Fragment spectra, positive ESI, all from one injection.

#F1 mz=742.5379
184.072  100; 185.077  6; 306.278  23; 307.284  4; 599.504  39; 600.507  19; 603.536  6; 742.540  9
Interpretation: The ion is C41H77NO8P+. Likely class: Glycerophospholipids. Estimated probability 0.98. Retention 9.3 min.
Fragment ions: m/z 742.540 precursor | m/z 603.536 C39H71O4+ | m/z 599.504 C39H67O4+ | m/z 306.278 C20H36NO+ | m/z 184.072 C5H15NO4P+

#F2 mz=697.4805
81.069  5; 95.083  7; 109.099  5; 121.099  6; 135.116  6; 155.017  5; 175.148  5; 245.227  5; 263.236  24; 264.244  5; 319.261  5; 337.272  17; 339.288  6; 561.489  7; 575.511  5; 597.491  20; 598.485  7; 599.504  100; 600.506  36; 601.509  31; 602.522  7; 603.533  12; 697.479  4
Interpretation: Ion C39H70O8P+, likely [M+H]+ of C39H69O8P; structure open. Likely class: Glycerophospholipids. Estimated probability 0.95. Retention 9.3 min.
Fragment ions: m/z 697.479 precursor | m/z 599.504 C39H67O4+ | m/z 561.489 C36H65O4+ | m/z 339.288 C21H39O3+ | m/z 337.272 C21H37O3+ | m/z 319.261 C21H35O2+ | m/z 263.236 C18H31O+ | m/z 245.227 C18H29+ | m/z 175.148 C13H19+ | m/z 135.116 C10H15+ | m/z 121.099 C9H13+ | m/z 95.083 C7H11+ | m/z 81.069 C6H9+

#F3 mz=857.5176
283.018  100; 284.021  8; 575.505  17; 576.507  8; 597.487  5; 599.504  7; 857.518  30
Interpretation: Ion C43H79NaO13P+, likely [M+Na]+ of C43H79O13P; structure open. Estimated probability 0.99. Retention 9.3 min.
Fragment ions: m/z 857.518 precursor | m/z 575.505 C37H67O4+

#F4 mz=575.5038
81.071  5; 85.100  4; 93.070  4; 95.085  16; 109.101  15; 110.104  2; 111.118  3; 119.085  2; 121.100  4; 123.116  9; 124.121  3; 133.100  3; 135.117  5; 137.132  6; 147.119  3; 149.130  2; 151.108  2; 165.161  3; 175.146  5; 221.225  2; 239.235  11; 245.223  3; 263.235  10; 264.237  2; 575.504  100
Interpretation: Ion C37H67O4+, likely [M+H-H2O]+ of C37H68O5; structure open. Likely class: Glycerolipids. Estimated probability 0.90. Retention 9.4 min.
Fragment ions: m/z 575.504 precursor | m/z 263.235 C18H31O+ | m/z 245.223 C18H29+ | m/z 239.235 C16H31O+ | m/z 221.225 C16H29+ | m/z 175.146 C13H19+ | m/z 165.161 C12H21+ | m/z 149.130 C11H17+ | m/z 137.132 C10H17+ | m/z 135.117 C10H15+ | m/z 133.100 C10H13+ | m/z 123.116 C9H15+ | m/z 121.100 C9H13+ | m/z 119.085 C9H11+ | m/z 109.101 C8H13+ | m/z 95.085 C7H11+ | m/z 93.070 C7H9+ | m/z 85.100 C6H13+ | m/z 81.071 C6H9+

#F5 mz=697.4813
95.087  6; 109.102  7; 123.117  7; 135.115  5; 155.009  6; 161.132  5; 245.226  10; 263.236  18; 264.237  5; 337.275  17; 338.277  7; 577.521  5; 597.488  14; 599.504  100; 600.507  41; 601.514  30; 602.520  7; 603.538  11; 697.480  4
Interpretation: Ion C39H70O8P+, likely [M+H]+ of C39H69O8P; structure open. Likely class: Glycerophospholipids. Estimated probability 0.96. Retention 9.4 min.
Fragment ions: m/z 697.480 precursor | m/z 601.514 C39H69O4+ | m/z 599.504 C39H67O4+ | m/z 597.488 C39H65O4+ | m/z 577.521 C37H69O4+ | m/z 337.275 C21H37O3+ | m/z 263.236 C18H31O+ | m/z 245.226 C18H29+ | m/z 161.132 C12H17+ | m/z 155.009 C3H8O5P+ | m/z 135.115 C10H15+ | m/z 123.117 C9H15+ | m/z 109.102 C8H13+ | m/z 95.087 C7H11+

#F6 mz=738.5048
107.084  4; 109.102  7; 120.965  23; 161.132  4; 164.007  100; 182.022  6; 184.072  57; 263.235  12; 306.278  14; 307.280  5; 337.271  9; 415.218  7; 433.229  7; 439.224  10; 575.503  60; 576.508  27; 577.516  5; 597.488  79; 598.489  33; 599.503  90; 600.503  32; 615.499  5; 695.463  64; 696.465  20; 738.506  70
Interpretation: The ion is C39H74NNaO8P+. Likely class: Glycerophospholipids. Estimated probability 0.98. Retention 9.4 min.
Fragment ions: m/z 738.506 precursor | m/z 695.463 C37H69NaO8P+ | m/z 164.007 C2H8NNaO4P+ | m/z 161.132 C12H17+ | m/z 109.102 C8H13+

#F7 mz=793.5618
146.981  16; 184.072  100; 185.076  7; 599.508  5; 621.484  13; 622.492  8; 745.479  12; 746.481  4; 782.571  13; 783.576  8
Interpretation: Not annotated. Retention 9.5 min.

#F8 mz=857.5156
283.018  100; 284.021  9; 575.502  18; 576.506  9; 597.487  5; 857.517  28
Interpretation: Ion C43H79NaO13P+, likely [M+Na]+ of C43H79O13P; structure open. Estimated probability 0.99. Retention 9.8 min.

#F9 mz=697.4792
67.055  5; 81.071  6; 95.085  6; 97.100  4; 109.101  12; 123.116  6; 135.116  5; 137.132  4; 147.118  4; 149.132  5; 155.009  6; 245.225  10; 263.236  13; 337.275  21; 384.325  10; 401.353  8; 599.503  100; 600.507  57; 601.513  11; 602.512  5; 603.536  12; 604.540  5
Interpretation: Ion C39H70O8P+, likely [M+H]+ of C39H69O8P; structure open. Likely class: Glycerophospholipids. Estimated probability 0.95. Retention 9.9 min.
Fragment ions: m/z 599.503 C39H67O4+ | m/z 337.275 C21H37O3+ | m/z 263.236 C18H31O+ | m/z 245.225 C18H29+ | m/z 155.009 C3H8O5P+ | m/z 149.132 C11H17+ | m/z 137.132 C10H17+ | m/z 135.116 C10H15+ | m/z 123.116 C9H15+ | m/z 109.101 C8H13+ | m/z 97.100 C7H13+ | m/z 95.085 C7H11+ | m/z 81.071 C6H9+ | m/z 67.055 C5H7+

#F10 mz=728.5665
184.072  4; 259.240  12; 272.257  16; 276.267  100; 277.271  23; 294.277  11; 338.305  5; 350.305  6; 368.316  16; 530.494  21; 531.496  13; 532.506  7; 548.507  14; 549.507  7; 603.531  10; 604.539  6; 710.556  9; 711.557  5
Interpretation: [M+H]+ of HexCer 35:2;O3, C41H77NO9. Estimated probability 0.95. Retention 10.2 min.
Fragment ions: m/z 710.556 C41H76NO8+ | m/z 603.531 C39H71O4+ | m/z 532.506 C35H66NO2+ | m/z 531.496 C32H67O5+ | m/z 530.494 C35H64NO2+ | m/z 368.316 C22H42NO3+ | m/z 350.305 C22H40NO2+ | m/z 338.305 C21H40NO2+ | m/z 294.277 C19H36NO+ | m/z 276.267 C19H34N+ | m/z 272.257 C16H34NO2+ | m/z 259.240 C19H31+

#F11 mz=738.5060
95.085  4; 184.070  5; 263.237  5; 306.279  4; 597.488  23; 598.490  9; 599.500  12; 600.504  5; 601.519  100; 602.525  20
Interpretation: The ion is C41H73NO8P+. Likely class: Glycerophospholipids. Estimated probability 0.99. Retention 10.2 min.
Fragment ions: m/z 601.519 C39H69O4+ | m/z 599.500 C39H67O4+ | m/z 597.488 C39H65O4+ | m/z 306.279 C20H36NO+ | m/z 263.237 C18H31O+ | m/z 184.070 C5H15NO4P+ | m/z 95.085 C7H11+

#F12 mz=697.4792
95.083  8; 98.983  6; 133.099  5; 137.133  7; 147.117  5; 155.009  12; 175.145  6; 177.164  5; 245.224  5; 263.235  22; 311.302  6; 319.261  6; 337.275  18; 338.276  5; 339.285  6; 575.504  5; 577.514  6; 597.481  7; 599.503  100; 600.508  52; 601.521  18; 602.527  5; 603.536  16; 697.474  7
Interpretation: Ion C39H70O8P+, likely [M+H]+ of C39H69O8P; structure open. Likely class: Glycerophospholipids. Estimated probability 0.93. Retention 10.4 min.
Fragment ions: m/z 697.474 precursor | m/z 601.521 C39H69O4+ | m/z 599.503 C39H67O4+ | m/z 597.481 C39H65O4+ | m/z 577.514 C37H69O4+ | m/z 575.504 C37H67O4+ | m/z 339.285 C21H39O3+ | m/z 337.275 C21H37O3+ | m/z 319.261 C21H35O2+ | m/z 263.235 C18H31O+ | m/z 245.224 C18H29+ | m/z 177.164 C13H21+ | m/z 155.009 C3H8O5P+ | m/z 147.117 C11H15+ | m/z 137.133 C10H17+ | m/z 133.099 C10H13+ | m/z 98.983 H4O4P+ | m/z 95.083 C7H11+

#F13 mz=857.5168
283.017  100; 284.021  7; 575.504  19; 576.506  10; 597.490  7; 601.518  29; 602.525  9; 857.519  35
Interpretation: Ion C43H79NaO13P+, likely [M+Na]+ of C43H79O13P; structure open. Likely class: Glycerophospholipids. Estimated probability 0.99. Retention 10.4 min.

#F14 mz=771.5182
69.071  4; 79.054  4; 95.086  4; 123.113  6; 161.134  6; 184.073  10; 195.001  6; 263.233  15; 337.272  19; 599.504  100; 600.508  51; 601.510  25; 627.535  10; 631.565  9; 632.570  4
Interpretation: Ion C42H76O10P+, likely [M+H]+ of C42H75O10P; structure open. Estimated probability 0.94. Retention 10.4 min.
Fragment ions: m/z 631.565 C41H75O4+ | m/z 627.535 C41H71O4+ | m/z 599.504 C39H67O4+ | m/z 337.272 C21H37O3+ | m/z 263.233 C18H31O+ | m/z 95.086 C7H11+ | m/z 79.054 C6H7+ | m/z 69.071 C5H9+

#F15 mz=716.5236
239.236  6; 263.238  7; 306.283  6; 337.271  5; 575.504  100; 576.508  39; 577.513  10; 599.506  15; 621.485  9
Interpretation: phosphatidylethanolamine; PE 34:2; C39H74NO8P; [M+H]+. Sum composition; the individual chains are not resolved. Retention 10.5 min.
Fragment ions: m/z 621.485 C34H70O7P+ | m/z 575.504 C37H67O4+ | m/z 337.271 C21H37O3+ | m/z 263.238 C18H31O+ | m/z 239.236 C16H31O+

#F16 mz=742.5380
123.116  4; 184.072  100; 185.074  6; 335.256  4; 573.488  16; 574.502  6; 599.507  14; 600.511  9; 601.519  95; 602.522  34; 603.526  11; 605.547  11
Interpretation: The ion is C41H77NO8P+. Estimated probability 0.99. Retention 10.6 min.
Fragment ions: m/z 605.547 C39H73O4+ | m/z 601.519 C39H69O4+ | m/z 573.488 C37H65O4+ | m/z 335.256 C21H35O3+ | m/z 184.072 C5H15NO4P+ | m/z 123.116 C9H15+

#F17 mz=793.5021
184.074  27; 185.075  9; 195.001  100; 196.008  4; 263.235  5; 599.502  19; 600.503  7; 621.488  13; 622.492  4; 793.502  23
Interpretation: Ion C42H75NaO10P+, likely [M+Na]+ of C42H75O10P; structure open. Likely class: Glycerophospholipids. Estimated probability 0.95. Retention 10.6 min.
Fragment ions: m/z 793.502 precursor | m/z 195.001 C3H9NaO6P+

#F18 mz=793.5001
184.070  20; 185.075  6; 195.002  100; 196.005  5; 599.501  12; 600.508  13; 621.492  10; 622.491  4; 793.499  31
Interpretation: Ion C42H75NaO10P+, likely [M+Na]+ of C42H75O10P; structure open. Estimated probability 0.97. Retention 10.7 min.

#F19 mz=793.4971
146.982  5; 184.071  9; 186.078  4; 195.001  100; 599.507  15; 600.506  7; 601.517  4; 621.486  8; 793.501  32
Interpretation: Ion C42H75NaO10P+, likely [M+Na]+ of C42H75O10P; structure open. Likely class: Glycerophospholipids. Estimated probability 0.95. Retention 10.7 min.
Fragment ions: m/z 793.501 precursor | m/z 195.001 C3H9NaO6P+

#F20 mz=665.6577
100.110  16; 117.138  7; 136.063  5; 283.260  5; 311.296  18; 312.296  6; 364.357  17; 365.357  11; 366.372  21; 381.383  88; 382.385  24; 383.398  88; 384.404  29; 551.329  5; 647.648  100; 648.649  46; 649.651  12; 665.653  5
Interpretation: Ion C42H85N2O3+, likely [M+H]+ of C42H84N2O3; structure open. Likely class: Fatty Acyls. Estimated probability 0.99. Retention 11.3 min.
Fragment ions: m/z 665.653 precursor | m/z 647.648 C42H83N2O2+ | m/z 383.398 C24H51N2O+ | m/z 381.383 C24H49N2O+ | m/z 366.372 C24H48NO+ | m/z 364.357 C24H46NO+ | m/z 311.296 C20H39O2+ | m/z 283.260 C18H35O2+ | m/z 117.138 C6H17N2+ | m/z 100.110 C6H14N+
Possible structures for C42H84N2O3 [M+H]+ (probability): 19% CCCCCCCCCCCCCCCCCC(=O)NCCCCCCNC(=O)CCCCCCCCCCC(O)CCCCCC (in silico) | 81% not listed

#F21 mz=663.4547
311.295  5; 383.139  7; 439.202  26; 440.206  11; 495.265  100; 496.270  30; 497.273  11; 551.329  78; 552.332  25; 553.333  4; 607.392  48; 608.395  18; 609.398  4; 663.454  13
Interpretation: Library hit: Tris(2,4-di-tert-butylphenyl)phosphate; C42H63O4P; [M+H]+; CC(C)(C)c1ccc(OP(=O)(Oc2ccc(C(C)(C)C)cc2C(C)(C)C)Oc2ccc(C(C)(C)C)cc2C(C)(C)C)c(C(C)(C)C)c1. (Organic phosphoric acids and derivatives). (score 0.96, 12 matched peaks). Retention 11.8 min.
Fragment ions: m/z 663.454 precursor | m/z 607.392 C38H56O4P+ | m/z 551.329 C34H48O4P+ | m/z 495.265 C30H40O4P+ | m/z 439.202 C26H32O4P+ | m/z 383.139 C22H24O4P+

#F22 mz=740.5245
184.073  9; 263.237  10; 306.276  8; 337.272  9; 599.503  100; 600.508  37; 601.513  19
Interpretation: The ion is C41H75NO8P+. Likely class: Glycerophospholipids. Estimated probability 1.00. Retention 13.2 min.
Fragment ions: m/z 599.503 C39H67O4+ | m/z 337.272 C21H37O3+ | m/z 306.276 C20H36NO+ | m/z 263.237 C18H31O+

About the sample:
Source given for the study: food metagenome
Acquired on: maXis
Sample: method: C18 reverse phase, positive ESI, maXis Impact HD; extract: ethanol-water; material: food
Project: GFOP - Food - Plate1-26;28
MassIVE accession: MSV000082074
